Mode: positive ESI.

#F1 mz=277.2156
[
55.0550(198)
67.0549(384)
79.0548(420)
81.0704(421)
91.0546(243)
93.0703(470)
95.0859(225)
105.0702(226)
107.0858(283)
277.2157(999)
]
The ion is C18H29O2+. Retention time: 2.5 min.
Assigned peaks: m/z 277.2157 C18H29O2+ precursor; m/z 107.0858 C8H11+; m/z 105.0702 C8H9+; m/z 95.0859 C7H11+; m/z 93.0703 C7H9+; m/z 91.0546 C7H7+; m/z 81.0704 C6H9+; m/z 79.0548 C6H7+; m/z 67.0549 C5H7+; m/z 55.0550 C4H7+

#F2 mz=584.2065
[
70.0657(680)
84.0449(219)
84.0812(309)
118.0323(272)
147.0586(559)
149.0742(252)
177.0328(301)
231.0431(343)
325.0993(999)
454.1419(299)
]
Ion C21H38N5O10S2+, likely [M+H]+ of C21H37N5O10S2; structure open. Retention time: 2.1 min.
Assigned peaks: m/z 177.0328 C5H9N2O3S+; m/z 149.0742 C5H13N2OS+; m/z 147.0586 C5H11N2OS+; m/z 118.0323 C4H8NOS+; m/z 84.0812 C5H10N+; m/z 84.0449 C4H6NO+; m/z 70.0657 C4H8N+
Candidates for C21H37N5O10S2 [M+H]+, with the chance of each: CC(C)(CO)C(O)C(=O)NCCC(=O)NCCSSCC(NC(=O)CCC(N)C(=O)O)C(=O)NCC(=O)O (in silico): 0.23; none of these: 0.77

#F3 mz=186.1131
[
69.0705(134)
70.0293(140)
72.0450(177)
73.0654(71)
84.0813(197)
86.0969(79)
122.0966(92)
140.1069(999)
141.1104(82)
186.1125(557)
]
The ion is C9H16NO3+. Class: Carboxylic acids and derivatives. Retention time: 2.2 min.
Assigned peaks: m/z 186.1125 C9H16NO3+ precursor; m/z 140.1069 C8H14NO+ (loss of CH2O2); m/z 122.0966 C8H12N+ (loss of CH2O2 + H2O); m/z 86.0969 C5H12N+; m/z 84.0813 C5H10N+; m/z 73.0654 C4H9O+; m/z 72.0450 C3H6NO+; m/z 70.0293 C3H4NO+; m/z 69.0705 C5H9+

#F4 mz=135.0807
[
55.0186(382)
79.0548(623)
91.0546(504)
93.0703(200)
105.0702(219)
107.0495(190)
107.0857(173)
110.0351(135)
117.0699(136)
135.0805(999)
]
The ion is C9H11O+. Retention time: 2.3 min.
Assigned peaks: m/z 135.0805 C9H11O+ precursor; m/z 117.0699 C9H9+ (loss of H2O); m/z 107.0857 C8H11+ (loss of CO); m/z 107.0495 C7H7O+ (loss of C2H4); m/z 105.0702 C8H9+ (loss of CH2O); m/z 93.0703 C7H9+ (loss of C2H2O); m/z 91.0546 C7H7+ (loss of C2H4O); m/z 79.0548 C6H7+ (loss of C3H4O); m/z 55.0186 C3H3O+ (loss of C6H8)

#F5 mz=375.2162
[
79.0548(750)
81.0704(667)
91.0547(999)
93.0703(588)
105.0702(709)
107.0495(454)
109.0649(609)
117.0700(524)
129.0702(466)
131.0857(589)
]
The ion is C22H31O5+. Retention time: 2.5 min.
Assigned peaks: m/z 131.0857 C10H11+; m/z 129.0702 C10H9+; m/z 117.0700 C9H9+; m/z 109.0649 C7H9O+; m/z 107.0495 C7H7O+; m/z 105.0702 C8H9+; m/z 93.0703 C7H9+; m/z 91.0547 C7H7+; m/z 81.0704 C6H9+; m/z 79.0548 C6H7+

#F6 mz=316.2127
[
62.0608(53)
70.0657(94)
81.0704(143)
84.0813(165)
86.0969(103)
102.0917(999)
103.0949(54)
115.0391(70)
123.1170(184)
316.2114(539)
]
Ion C16H30NO5+, likely [M+H]+ of C16H29NO5; structure open. Class: Fatty Acyls. Retention time: 2.1 min.
Assigned peaks: m/z 316.2114 C16H30NO5+ precursor; m/z 123.1170 C9H15+; m/z 115.0391 C5H7O3+; m/z 102.0917 C5H12NO+; m/z 86.0969 C5H12N+; m/z 84.0813 C5H10N+; m/z 81.0704 C6H9+; m/z 70.0657 C4H8N+; m/z 62.0608 C2H8NO+
Candidates for C16H29NO5 [M+H]+, with the chance of each: COC(=O)CCC(=O)OCCN1C(C)(C)CC(O)CC1(C)C: 0.10; CC1(C)CC(OC(=O)CCCC(=O)O)CC(C)(C)N1CCO (in silico): 0.04; COC(=O)CCC(=O)OC1CC(C)(C)N(CCO)C(C)(C)C1 (in silico): 0.04; none of these: 0.82

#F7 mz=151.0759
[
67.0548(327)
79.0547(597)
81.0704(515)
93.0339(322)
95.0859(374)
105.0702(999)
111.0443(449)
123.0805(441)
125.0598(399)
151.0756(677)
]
The ion is C9H11O2+. Retention time: 2.2 min.
Assigned peaks: m/z 151.0756 C9H11O2+ precursor; m/z 125.0598 C7H9O2+ (loss of C2H2); m/z 123.0805 C8H11O+ (loss of CO); m/z 111.0443 C6H7O2+ (loss of C3H4); m/z 105.0702 C8H9+ (loss of CH2O2); m/z 95.0859 C7H11+ (loss of C2O2); m/z 93.0339 C6H5O+ (loss of C3H6O); m/z 81.0704 C6H9+ (loss of C3H2O2); m/z 79.0547 C6H7+ (loss of C3H4O2); m/z 67.0548 C5H7+ (loss of C4H4O2)

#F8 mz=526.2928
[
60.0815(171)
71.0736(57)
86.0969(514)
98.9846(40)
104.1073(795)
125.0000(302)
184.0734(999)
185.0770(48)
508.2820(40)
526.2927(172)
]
Level 3: related to LPC 22:6, with -C3H6 (-42.0470 Da). Ion C27H45NO7P+, neutral C27H44NO7P. Reads as C3H6 fewer (shorter chain). The formula is firmer than the structure. Retention time: 2.6 min.
Assigned peaks: m/z 526.2927 C27H45NO7P+ precursor; m/z 508.2820 C27H43NO6P+ (loss of H2O); m/z 184.0734 C5H15NO4P+; m/z 125.0000 C2H6O4P+; m/z 104.1073 C5H14NO+; m/z 98.9846 H4O4P+; m/z 86.0969 C5H12N+

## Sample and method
Species: Mus musculus
MS platform: Q Exactive
Study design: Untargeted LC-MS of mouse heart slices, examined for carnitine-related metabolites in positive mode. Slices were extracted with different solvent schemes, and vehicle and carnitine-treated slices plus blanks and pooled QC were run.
Sample: latitude and longitude as deposited: 35.19 N, 97.44 W; extract: methanol-water (1:1); material: heart slices; method: C8 column, positive mode, Q Exactive
Project: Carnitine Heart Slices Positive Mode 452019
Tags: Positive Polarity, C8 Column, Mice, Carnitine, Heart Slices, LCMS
